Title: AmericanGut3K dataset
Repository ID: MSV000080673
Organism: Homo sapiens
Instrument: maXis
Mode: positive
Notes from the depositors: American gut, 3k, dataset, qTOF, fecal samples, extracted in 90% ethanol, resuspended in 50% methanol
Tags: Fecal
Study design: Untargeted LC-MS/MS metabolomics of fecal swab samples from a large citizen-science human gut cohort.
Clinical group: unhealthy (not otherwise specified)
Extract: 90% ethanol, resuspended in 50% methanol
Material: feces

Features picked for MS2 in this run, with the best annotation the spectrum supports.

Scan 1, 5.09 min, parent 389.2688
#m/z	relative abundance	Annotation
145.1011	0.06	C11H13+
147.1164	0.17	C11H15+
161.1312	0.04
197.1318	0.04
199.1476	0.07	C15H19+ (loss of C9H18O4)
211.1478	0.03
213.1616	0.05
307.2396	0.06	C23H31+ (loss of CH6O4)
325.2520	0.42	C23H33O+ (loss of CH2O2 + H2O)
326.2572	0.08
335.2362	0.05	C24H31O+ (loss of 3 H2O)
353.2465	0.19	C24H33O2+ (loss of 2 H2O)
354.2516	0.04
355.2607	0.05
371.2573	1.00	C24H35O3+ (loss of H2O)
372.2611	0.22
373.2655	0.06
389.2688	0.08	precursor
Annotation?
Composition C24H37O4+; not identified further. Class: Steroids and steroid derivatives.

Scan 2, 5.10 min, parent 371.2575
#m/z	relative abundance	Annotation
119.0842	0.06
131.0809	0.07
145.1028	0.14
147.1163	0.31	C11H15+
148.1196	0.07
159.1154	0.08
171.1160	0.06	C13H15+
197.1321	0.06	C15H17+ (loss of C9H18O3)
199.1470	0.13	C15H19+ (loss of C9H16O3)
213.1635	0.12	C16H21+ (loss of C8H14O3)
283.2063	0.08	C20H27O+ (loss of C4H8O2)
307.2401	0.12	C23H31+ (loss of CH2O2 + H2O)
308.2444	0.07
325.2509	0.68	C23H33O+ (loss of CH2O2)
326.2561	0.06
335.2422	0.11
353.2484	0.27	C24H33O2+ (loss of H2O)
371.2574	1.00	precursor
What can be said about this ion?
Composition C24H35O3+; not identified further. Class: Steroids and steroid derivatives. May be an in-source fragment.

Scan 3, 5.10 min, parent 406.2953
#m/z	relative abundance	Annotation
147.1171	0.25	C11H15+
149.1302	0.08
185.1285	0.05
199.1477	0.07	C15H19+
211.1483	0.06	C16H19+ (loss of C8H21NO4)
213.1646	0.08	C16H21+ (loss of C8H19NO4)
245.1523	0.05	C16H21O2+ (loss of C8H19NO2)
269.1736	0.06	C15H25O4+ (loss of C9H15N)
325.2509	0.51	C23H33O+ (loss of CH7NO3)
326.2557	0.12
335.2349	0.10	C24H31O+ (loss of H9NO3)
353.2484	0.22	C24H33O2+ (loss of 2 H2O + NH3)
371.2584	1.00	C24H35O3+ (loss of H2O + NH3)
372.2616	0.29
389.2684	0.67	C24H37O4+ (loss of NH3)
390.2757	0.12	C24H38O4+•
391.2761	0.05
406.2963	0.13	precursor
Annotation?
Composition C24H40NO4+; not identified further. Class: Steroids and steroid derivatives.

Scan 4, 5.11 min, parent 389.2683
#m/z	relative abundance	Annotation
119.0846	0.02
145.1003	0.07	C11H13+
147.1154	0.14
159.1150	0.03
165.1273	0.03
197.1330	0.04
199.1462	0.05
213.1627	0.06	C16H21+ (loss of C8H16O4)
307.2413	0.07	C23H31+ (loss of CH6O4)
325.2518	0.41	C23H33O+ (loss of CH2O2 + H2O)
326.2566	0.07
335.2353	0.06	C24H31O+ (loss of 3 H2O)
353.2474	0.15	C24H33O2+ (loss of 2 H2O)
354.2526	0.03
371.2576	1.00	C24H35O3+ (loss of H2O)
372.2607	0.21
373.2644	0.04
389.2681	0.09	precursor
Annotation?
Composition C24H37O4+; not identified further. Class: Steroids and steroid derivatives.

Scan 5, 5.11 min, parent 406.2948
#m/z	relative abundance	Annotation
147.1158	0.09	C11H15+
149.1307	0.21
197.1310	0.06	C15H17+
199.1516	0.06
209.1503	0.06
213.1600	0.11
269.1725	0.11	C15H25O4+ (loss of C9H15N)
307.2387	0.10
325.2526	0.55	C23H33O+ (loss of CH7NO3)
329.1950	0.08
335.2332	0.07
353.2455	0.27	C24H33O2+ (loss of 2 H2O + NH3)
354.2464	0.09
371.2583	1.00	C24H35O3+ (loss of H2O + NH3)
372.2611	0.21
389.2670	0.53	C24H37O4+ (loss of NH3)
390.2726	0.12
406.2912	0.13	precursor
Best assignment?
Likely formula C24H36O4 ([M+NH4]+, ion C24H40NO4+). Class: Steroids and steroid derivatives.
Chance of each structure for C24H36O4 [M+NH4]+: 3,12-Diketocholanic acid, CC(CCC(=O)O)C1CCC2C3CCC4CC(=O)CCC4(C)C3CC(=O)C12C, p=40%; 3,7-Diketocholanic acid, CC(CCC(=O)O)C1CCC2C3C(=O)CC4CC(=O)CCC4(C)C3CCC12C, p=3%; something else, p=57%

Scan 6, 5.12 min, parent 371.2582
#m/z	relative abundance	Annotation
119.0842	0.13
145.0998	0.19	C11H13+
146.1059	0.06
147.1160	0.44	C11H15+
161.1308	0.08
173.1310	0.07	C13H17+ (loss of C11H18O3)
197.1316	0.12	C15H17+ (loss of C9H18O3)
199.1490	0.12	C15H19+ (loss of C9H16O3)
211.1486	0.08	C16H19+ (loss of C8H16O3)
213.1622	0.11	C16H21+ (loss of C8H14O3)
229.1585	0.14	C16H21O+ (loss of C8H14O2)
307.2422	0.21	C23H31+ (loss of CH2O2 + H2O)
325.2499	0.82	C23H33O+ (loss of CH2O2)
326.2523	0.14
335.2382	0.13	C24H31O+ (loss of 2 H2O)
353.2447	0.26	C24H33O2+ (loss of H2O)
354.2475	0.08
371.2582	1.00	precursor
Identity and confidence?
Composition C24H35O3+; not identified further. Class: Steroids and steroid derivatives. May be an in-source fragment.

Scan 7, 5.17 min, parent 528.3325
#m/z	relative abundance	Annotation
147.1160	0.07	C11H15+
159.1160	0.07	C12H15+
161.1320	0.07	C12H17+
201.1633	0.05	C15H21+
211.1473	0.05	C16H19+
215.1805	0.08
218.0801	0.12	C12H12NO3+
229.1548	0.08
236.0910	0.11	C12H14NO4+
243.1744	0.05	C17H23O+
339.2668	0.18	C24H35O+ (loss of C7H11NO5)
492.3117	1.00	C31H42NO4+ (loss of 2 H2O)
493.3117	0.36
494.3174	0.06
508.3054	0.10
510.3193	0.21	C31H44NO5+ (loss of H2O)
511.3257	0.08
526.3133	0.06
Which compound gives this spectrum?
Likely formula C31H45NO6 ([M+H]+, ion C31H46NO6+). Class: Steroids and steroid derivatives.
Chance of each structure for C31H45NO6 [M+H]+: CC(CCC(=O)Nc1ccc(O)c(C(=O)O)c1)C1CCC2C3CCC4CC(O)CCC4(C)C3CC(O)C12C (in silico), p=12%; CC(CCC(=O)Nc1ccc(O)c(C(=O)O)c1)C1CCC2C3C(O)CC4CC(O)CCC4(C)C3CCC12C, p=7%; something else, p=81%

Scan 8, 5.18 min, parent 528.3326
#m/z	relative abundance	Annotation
135.1162	0.06	C10H15+
136.0389	0.07	C7H6NO2+
147.1164	0.11	C11H15+
149.1311	0.06	C11H17+
159.1154	0.06
175.1474	0.06	C13H19+
218.0813	0.09	C12H12NO3+
229.1583	0.08	C16H21O+
236.0878	0.08
321.2558	0.07	C24H33+
339.2674	0.21	C24H35O+ (loss of C7H11NO5)
492.3099	1.00	C31H42NO4+ (loss of 2 H2O)
493.3159	0.35
494.3150	0.07
508.3058	0.08
510.3185	0.31	C31H44NO5+ (loss of H2O)
511.3260	0.08
526.3163	0.08
Identity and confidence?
Composition C31H46NO6+; not identified further. Class: Steroids and steroid derivatives.

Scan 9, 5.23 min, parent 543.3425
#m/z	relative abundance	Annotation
145.1008	0.08	C11H13+
149.1303	0.03
159.1144	0.03
201.1621	0.05	C15H21+
213.1628	0.03
215.1785	0.03
227.1772	0.03
245.1519	0.03
309.2581	0.38	C23H33+
310.2592	0.09
337.2519	0.09	C24H33O+
338.2548	0.02
355.2626	0.21	C24H35O2+ (loss of C7H12N2O4)
356.2632	0.06
373.2738	0.07	C24H37O3+ (loss of C7H10N2O3)
526.3148	1.00	C31H44NO6+ (loss of NH3)
527.3202	0.32
528.3205	0.05
What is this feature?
Likely formula C31H43NO6 ([M+NH4]+, ion C31H47N2O6+). Class: Steroids and steroid derivatives.
Chance of each structure for C31H43NO6 [M+NH4]+: Cc1ccc(OC(=O)CCC(C)C2CCC3C4CCC5CC(O)CCC5(C)C4CC(=O)C23C)c([N+](=O)[O-])c1 (in silico), p=13%; something else, p=87%

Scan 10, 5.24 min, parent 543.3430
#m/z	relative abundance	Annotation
145.1005	0.11	C11H13+
149.1307	0.06
161.1317	0.04
199.1473	0.04
201.1618	0.04
213.1608	0.04
215.1785	0.04
227.1784	0.03
241.1975	0.03
309.2570	0.45	C23H33+
310.2597	0.12
337.2521	0.11	C24H33O+
355.2629	0.26	C24H35O2+ (loss of C7H12N2O4)
356.2660	0.06
373.2735	0.10	C24H37O3+ (loss of C7H10N2O3)
526.3165	1.00	C31H44NO6+ (loss of NH3)
527.3190	0.38
528.3242	0.05
What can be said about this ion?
Likely formula C31H43NO6 ([M+NH4]+, ion C31H47N2O6+). Class: Steroids and steroid derivatives.
Chance of each structure for C31H43NO6 [M+NH4]+: Cc1ccc(OC(=O)CCC(C)C2CCC3C4CCC5CC(O)CCC5(C)C4CC(=O)C23C)c([N+](=O)[O-])c1 (in silico), p=13%; something else, p=87%

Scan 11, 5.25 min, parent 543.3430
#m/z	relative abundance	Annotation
145.0992	0.07
147.1174	0.05	C11H15+
199.1503	0.05
213.1626	0.04
216.1831	0.04
309.2575	0.45	C23H33+
310.2589	0.13
325.2543	0.04
337.2524	0.13	C24H33O+
355.2624	0.32	C24H35O2+ (loss of C7H12N2O4)
356.2715	0.09
371.2595	0.05	C24H35O3+ (loss of C7H12N2O3)
373.2737	0.14	C24H37O3+ (loss of C7H10N2O3)
374.2845	0.04
524.3024	0.08
526.3158	1.00	C31H44NO6+ (loss of NH3)
527.3199	0.30
528.3236	0.08
Annotation?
Likely formula C31H43NO6 ([M+NH4]+, ion C31H47N2O6+). Class: Steroids and steroid derivatives.
Chance of each structure for C31H43NO6 [M+NH4]+: Cc1ccc(OC(=O)CCC(C)C2CCC3C4CCC5CC(O)CCC5(C)C4CC(=O)C23C)c([N+](=O)[O-])c1 (in silico), p=13%; something else, p=87%

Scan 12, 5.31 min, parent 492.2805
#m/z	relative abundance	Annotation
105.0701	0.20	C8H9+
119.0854	0.27	C9H11+
133.0990	0.29
147.1154	0.41
175.1478	1.00	C13H19+
196.0572	0.19
233.1872	0.24
235.1681	0.63	C15H23O2+
293.2144	0.42	C21H27N+•
353.2315	0.44	C20H33O5+ (loss of C3H9NO5)
355.2088	0.40	C19H31O6+ (loss of C4H11NO4)
375.2184	0.21
413.2443	0.30
415.2315	0.53	C21H35O8+ (loss of C2H7NO2)
416.2385	0.17	C21H36O8+•
444.1466	0.18
472.2994	0.32
490.3135	0.35
What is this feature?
Composition C23H42NO10+; not identified further.

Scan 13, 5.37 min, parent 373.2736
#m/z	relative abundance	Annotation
147.1162	0.13	C11H15+
157.1005	0.09	C12H13+
159.1173	0.10	C12H15+
161.1276	0.09
171.1158	0.09	C13H15+
185.1334	0.10
189.1677	0.09
227.1443	0.08
227.1761	0.08
241.1500	0.10
255.1706	0.08
319.2392	0.23
337.2539	0.49	C24H33O+ (loss of 2 H2O)
338.2520	0.14
355.2610	1.00	C24H35O2+ (loss of H2O)
356.2702	0.27	C24H36O2+•
357.2893	0.15
373.2755	0.42	precursor
What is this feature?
Composition C24H37O3+; not identified further. Class: Steroids and steroid derivatives.
Chance of each structure: 7alpha-hydroxy-3-oxo-5beta-cholan-24-oate, CC(CCC(=O)O)C1CCC2C3C(O)CC4CC(=O)CCC4(C)C3CCC12C as [M+H-H2O]+, p=12%; 12alpha-hydroxy-3-oxo-5beta-cholan-24-oate, CC(CCC(=O)O)C1CCC2C3CCC4CC(=O)CCC4(C)C3CC(O)C12C as [M+H-H2O]+, p=7%; 6beta-Hydroxy-3-oxo-5beta-cholan-24-oic Acid, CC(CCC(=O)O)C1CCC2C3CC(O)C4CC(=O)CCC4(C)C3CCC12C as [M+H-H2O]+, p=4%; CC(CCC=O)C1CCC2C3C(=O)CC4CC(=O)CCC4(C)C3CCC12C as [M+H]+, p=4%; something else, p=73%

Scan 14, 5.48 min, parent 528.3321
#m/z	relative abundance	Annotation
133.1001	0.03
147.1154	0.03
149.1324	0.03
161.1317	0.04
201.1632	0.03
215.1792	0.05	C16H23+
218.0813	0.06	C12H12NO3+
229.1589	0.03
236.0909	0.06	C12H14NO4+
321.2569	0.04	C24H33+
339.2681	0.12	C24H35O+ (loss of C7H11NO5)
340.2708	0.04
492.3108	1.00	C31H42NO4+ (loss of 2 H2O)
493.3134	0.34
494.3170	0.05
510.3206	0.39	C31H44NO5+ (loss of H2O)
511.3236	0.11
528.3312	0.15	precursor
Which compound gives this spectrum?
Composition C31H46NO6+; not identified further. Class: Steroids and steroid derivatives.

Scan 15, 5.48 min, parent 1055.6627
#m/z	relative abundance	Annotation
201.1631	0.03
215.1789	0.06	C16H23+
229.1576	0.03
236.0915	0.05	C12H14NO4+
321.2558	0.05	C24H33+
339.2685	0.12	C24H35O+
340.2712	0.04
382.2002	0.03
492.3105	1.00	C31H42NO4+
493.3148	0.29
494.3124	0.05
510.3206	0.26	C31H44NO5+
511.3209	0.09
512.3329	0.03
528.3316	0.62
529.3365	0.26
530.3408	0.05
1055.6584	0.08	precursor
What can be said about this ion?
Composition C62H91N2O12+; not identified further.

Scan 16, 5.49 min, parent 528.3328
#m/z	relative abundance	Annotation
135.1162	0.03
136.0382	0.03
161.1315	0.03
201.1628	0.03
215.1788	0.05	C16H23+
218.0807	0.05	C12H12NO3+
229.1577	0.03
236.0911	0.08	C12H14NO4+
321.2582	0.05	C24H33+
339.2679	0.14	C24H35O+ (loss of C7H11NO5)
340.2708	0.04
492.3116	1.00	C31H42NO4+ (loss of 2 H2O)
493.3145	0.32
494.3180	0.06
508.3055	0.07
510.3218	0.37	C31H44NO5+ (loss of H2O)
511.3246	0.12
528.3331	0.19	precursor
What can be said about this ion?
Composition C31H46NO6+; not identified further. Class: Steroids and steroid derivatives.

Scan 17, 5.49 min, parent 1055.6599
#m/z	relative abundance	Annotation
215.1788	0.04
218.0821	0.03
229.1604	0.03
236.0917	0.04	C12H14NO4+
321.2568	0.05	C24H33+
339.2681	0.15	C24H35O+
340.2701	0.03
492.3111	1.00	C31H42NO4+
493.3156	0.30
494.3176	0.06
508.3040	0.04
510.3228	0.31
511.3260	0.09
512.3282	0.03
528.3318	0.61
529.3346	0.19
530.3385	0.04
1055.6565	0.06	precursor
Which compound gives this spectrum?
Composition C62H91N2O12+; not identified further.

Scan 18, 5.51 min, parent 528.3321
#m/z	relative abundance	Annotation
135.1161	0.03
215.1788	0.04
218.0814	0.05	C12H12NO3+
236.0916	0.07	C12H14NO4+
321.2578	0.04
337.2523	0.04
339.2683	0.11	C24H35O+ (loss of C7H11NO5)
340.2712	0.03
490.2956	0.03
492.3110	1.00	C31H42NO4+ (loss of 2 H2O)
493.3146	0.32
494.3178	0.05
508.3053	0.13
509.3086	0.04
510.3216	0.39	C31H44NO5+ (loss of H2O)
511.3256	0.12
526.3156	0.04
528.3317	0.18	precursor
What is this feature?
Composition C31H46NO6+; not identified further. Class: Steroids and steroid derivatives.

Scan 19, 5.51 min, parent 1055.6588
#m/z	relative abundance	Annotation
211.1485	0.03
229.1591	0.03
236.0909	0.07	C12H14NO4+
321.2581	0.05	C24H33+
339.2683	0.16	C24H35O+
340.2731	0.03
492.3112	1.00	C31H42NO4+
493.3143	0.29
494.3189	0.05
508.3052	0.07	C31H42NO5+
510.3219	0.30	C31H44NO5+
511.3259	0.09
526.3156	0.05
528.3314	0.72
529.3348	0.21
530.3391	0.05
1053.6426	0.03
1055.6609	0.08	precursor
What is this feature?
Composition C62H91N2O12+; not identified further.

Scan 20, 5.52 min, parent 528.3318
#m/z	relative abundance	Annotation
136.0385	0.04	C7H6NO2+
215.1789	0.04	C16H23+
218.0807	0.06	C12H12NO3+
236.0910	0.08	C12H14NO4+
321.2555	0.04	C24H33+
337.2527	0.06	C24H33O+ (loss of C7H13NO5)
339.2673	0.12	C24H35O+ (loss of C7H11NO5)
355.2610	0.04	C24H35O2+ (loss of C7H11NO4)
490.2943	0.05
492.3106	1.00	C31H42NO4+ (loss of 2 H2O)
493.3142	0.31
494.3173	0.05
508.3056	0.22
509.3091	0.08
510.3211	0.36	C31H44NO5+ (loss of H2O)
511.3251	0.12
526.3159	0.06
528.3322	0.19	precursor
Identity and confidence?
Likely formula C31H45NO6 ([M+H]+, ion C31H46NO6+). Class: Steroids and steroid derivatives.
Chance of each structure for C31H45NO6 [M+H]+: CC(CCC(=O)Nc1ccc(O)c(C(=O)O)c1)C1CCC2C3CCC4CC(O)CCC4(C)C3CC(O)C12C (in silico), p=12%; CC(CCC(=O)Nc1ccc(O)c(C(=O)O)c1)C1CCC2C3C(O)CC4CC(O)CCC4(C)C3CCC12C, p=7%; something else, p=81%

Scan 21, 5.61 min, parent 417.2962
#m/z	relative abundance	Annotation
81.0685	0.09
106.0490	0.42	C3H8NO3+
116.0340	0.17	C4H6NO3+
145.0586	0.64
149.1302	0.09
163.0695	0.30
177.1655	0.08
219.2118	0.09
237.2198	0.26	C16H29O+ (loss of C5H12N2O5)
266.2472	0.19	C17H32NO+ (loss of C4H9NO5)
281.2083	0.09	C12H29N2O5+ (loss of C9H12O)
284.2556	0.11
294.2410	0.09	C18H32NO2+ (loss of C3H9NO4)
312.2534	1.00	C18H34NO3+ (loss of C3H7NO3)
313.2568	0.17
381.2671	0.17
399.2852	0.65	C21H39N2O5+ (loss of H2O)
400.2878	0.18
What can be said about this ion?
Likely formula C21H40N2O6 ([M+H]+, ion C21H41N2O6+). Class: Carboxylic acids and derivatives.
Chance of each structure for C21H40N2O6 [M+H]+: CCCCCCCCCCCCCC(O)CC(=O)NCC(=O)NC(CO)C(=O)O (in silico), p=20%; CC(C)CCCCCCCCCCC(O)CC(=O)NCC(=O)NC(CO)C(=O)O (in silico), p=4%; something else, p=76%

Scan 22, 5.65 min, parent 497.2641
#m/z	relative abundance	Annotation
193.0734	0.02
209.0667	0.03
235.0853	0.02
263.0804	0.02
265.0614	0.03	C15H9N2O3+
266.0596	0.02
405.2548	0.03	C26H33N2O2+ (loss of C2H4O4)
417.2558	0.05
433.2469	0.04	C27H33N2O3+ (loss of CH2O2 + H2O)
434.2584	0.02
461.2448	0.45	C28H33N2O4+ (loss of 2 H2O)
461.2960	0.02
462.2474	0.17
479.2531	0.49	C28H35N2O5+ (loss of H2O)
480.2610	0.14	C28H36N2O5+•
481.2558	0.02
495.2577	0.06
497.2638	1.00
Which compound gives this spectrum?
The ion is best explained as C28H37N2O6+.

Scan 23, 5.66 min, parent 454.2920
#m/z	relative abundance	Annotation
119.0835	0.08
167.1409	0.07
171.0079	0.07
173.0206	0.06	C3H10O6P+
211.1343	0.08
257.2478	0.09	C16H33O2+ (loss of C5H12NO5P)
258.2496	0.06
282.2769	0.06	C18H36NO+ (loss of C3H9O6P)
283.2837	0.06
313.2282	0.07
313.2724	1.00	C19H37O3+ (loss of C2H8NO4P)
314.2739	0.30
333.2088	0.15
419.1786	0.09
427.7451	0.07
430.2080	0.07
434.2868	0.12
454.2930	0.26	precursor
What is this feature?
Lipid: LPE 16:0 (C21H44NO7P, [M+H]+).

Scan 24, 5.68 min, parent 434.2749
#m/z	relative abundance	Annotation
81.0697	0.15	C6H9+
93.0682	0.23
95.0844	0.26	C7H11+
121.1011	0.38	C9H13+
133.0638	0.12	C9H9O+
135.1124	0.24
147.1115	0.12
149.1289	0.13
177.1644	0.98	C13H21+
178.1654	0.17
217.1940	0.15	C16H25+
237.1831	0.32	C15H25O2+ (loss of C6H15NO6)
295.2259	0.11	C18H31O3+ (loss of C3H9NO5)
297.2044	0.82	C17H29O4+ (loss of C4H11NO4)
317.2078	0.11
355.2490	0.24	C20H35O5+ (loss of CH5NO3)
357.2251	1.00	C19H33O6+ (loss of C2H7NO2)
377.2331	0.11
What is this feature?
Likely formula C21H36O8 ([M+NH4]+, ion C21H40NO8+). Class: Carboxylic acids and derivatives.
Chance of each structure for C21H36O8 [M+NH4]+: [7-acetyloxy-4,4-bis(3-acetyloxypropyl)heptyl] acetate, CC(=O)OCCCC(CCCOC(C)=O)(CCCOC(C)=O)CCCOC(C)=O, p=7%; [(2S,3S,4R)-2,3,4-triacetyloxytridecyl] acetate, CCCCCCCCCC(OC(C)=O)C(OC(C)=O)C(COC(C)=O)OC(C)=O, p=5%; something else, p=88%

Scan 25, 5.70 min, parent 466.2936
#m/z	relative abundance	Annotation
136.0394	0.08	C7H6NO2+
195.0100	0.08
201.1600	0.14
271.1541	0.08
295.2903	0.10
313.2722	0.21	C19H37O3+ (loss of C3H8NO4P)
325.2744	1.00	C20H37O3+ (loss of C2H8NO4P)
326.2766	0.19
331.1779	0.11
332.2625	0.08
348.2575	0.24
387.0905	0.08
399.1344	0.14
405.2510	0.12
422.3313	0.08
441.1599	0.10
448.2840	0.48	C22H43NO6P+ (loss of H2O)
466.2904	0.72	precursor
What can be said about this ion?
lysophosphatidylethanolamine; LPE 17:1; C22H44NO7P; [M+H]+. Double-bond position and branching are not determined.

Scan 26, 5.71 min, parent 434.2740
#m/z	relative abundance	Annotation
79.0527	0.08
81.0696	0.14	C6H9+
95.0847	0.25	C7H11+
107.0863	0.36	C8H11+
121.0996	0.34
135.1146	0.14
147.1116	0.06
177.1632	1.00	C13H21+
178.1658	0.07
195.1734	0.07	C13H23O+
235.2079	0.09
237.1844	0.25	C15H25O2+ (loss of C6H15NO6)
295.2321	0.06
297.2061	0.70	C17H29O4+ (loss of C4H11NO4)
298.2122	0.09
355.2478	0.08	C20H35O5+ (loss of CH5NO3)
357.2271	0.89	C19H33O6+ (loss of C2H7NO2)
358.2283	0.20
What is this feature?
Likely formula C21H36O8 ([M+NH4]+, ion C21H40NO8+). Class: Carboxylic acids and derivatives.
Chance of each structure for C21H36O8 [M+NH4]+: [7-acetyloxy-4,4-bis(3-acetyloxypropyl)heptyl] acetate, CC(=O)OCCCC(CCCOC(C)=O)(CCCOC(C)=O)CCCOC(C)=O, p=8%; [(2S,3S,4R)-2,3,4-triacetyloxytridecyl] acetate, CCCCCCCCCC(OC(C)=O)C(OC(C)=O)C(COC(C)=O)OC(C)=O, p=5%; something else, p=87%

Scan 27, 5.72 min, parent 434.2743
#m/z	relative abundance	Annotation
81.0672	0.07
93.0675	0.07
95.0856	0.13	C7H11+
107.0859	0.11	C8H11+
121.1012	0.30	C9H13+
135.1163	0.20	C10H15+
149.1285	0.06
177.1636	1.00	C13H21+
178.1659	0.13
237.1839	0.28	C15H25O2+ (loss of C6H15NO6)
295.2244	0.04	C18H31O3+ (loss of C3H9NO5)
297.2053	0.70	C17H29O4+ (loss of C4H11NO4)
298.2005	0.10	C16H28NO4+ (loss of C5H12O4)
355.2515	0.10
357.2267	0.71	C19H33O6+ (loss of C2H7NO2)
358.2284	0.12
432.3122	0.05
434.2789	0.06	precursor
Identity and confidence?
Likely formula C21H36O8 ([M+NH4]+, ion C21H40NO8+). Class: Carboxylic acids and derivatives.
Chance of each structure for C21H36O8 [M+NH4]+: [7-acetyloxy-4,4-bis(3-acetyloxypropyl)heptyl] acetate, CC(=O)OCCCC(CCCOC(C)=O)(CCCOC(C)=O)CCCOC(C)=O, p=8%; [(2S,3S,4R)-2,3,4-triacetyloxytridecyl] acetate, CCCCCCCCCC(OC(C)=O)C(OC(C)=O)C(COC(C)=O)OC(C)=O, p=5%; something else, p=87%

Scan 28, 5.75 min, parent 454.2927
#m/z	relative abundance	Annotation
155.0099	0.10	C3H8O5P+
216.0614	0.02
282.2800	0.18	C18H36NO+ (loss of C3H9O6P)
313.2731	1.00	C19H37O3+ (loss of C2H8NO4P)
314.2761	0.17
315.2786	0.03
392.2076	0.02
393.2387	0.11	C19H38O6P+ (loss of C2H7NO)
419.1776	0.03
435.2654	0.03
436.2809	0.24	C21H43NO6P+ (loss of H2O)
437.2884	0.05
451.2267	0.03
452.2365	0.04
454.2930	0.55	precursor
Which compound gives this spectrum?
LPE 16:0, C21H44NO7P, [M+H]+; lysophosphatidylethanolamine by its class-specific fragments.

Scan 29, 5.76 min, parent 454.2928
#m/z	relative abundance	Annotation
198.0520	0.03
216.0614	0.03
239.2340	0.02
282.2794	0.11	C18H36NO+ (loss of C3H9O6P)
283.2797	0.04
313.2727	1.00	C19H37O3+ (loss of C2H8NO4P)
314.2754	0.14
393.2388	0.07	C19H38O6P+ (loss of C2H7NO)
436.2801	0.17	C21H43NO6P+ (loss of H2O)
437.2851	0.04
454.2930	0.56	precursor
Which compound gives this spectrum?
Lipid: LPE 16:0 (C21H44NO7P, [M+H]+).
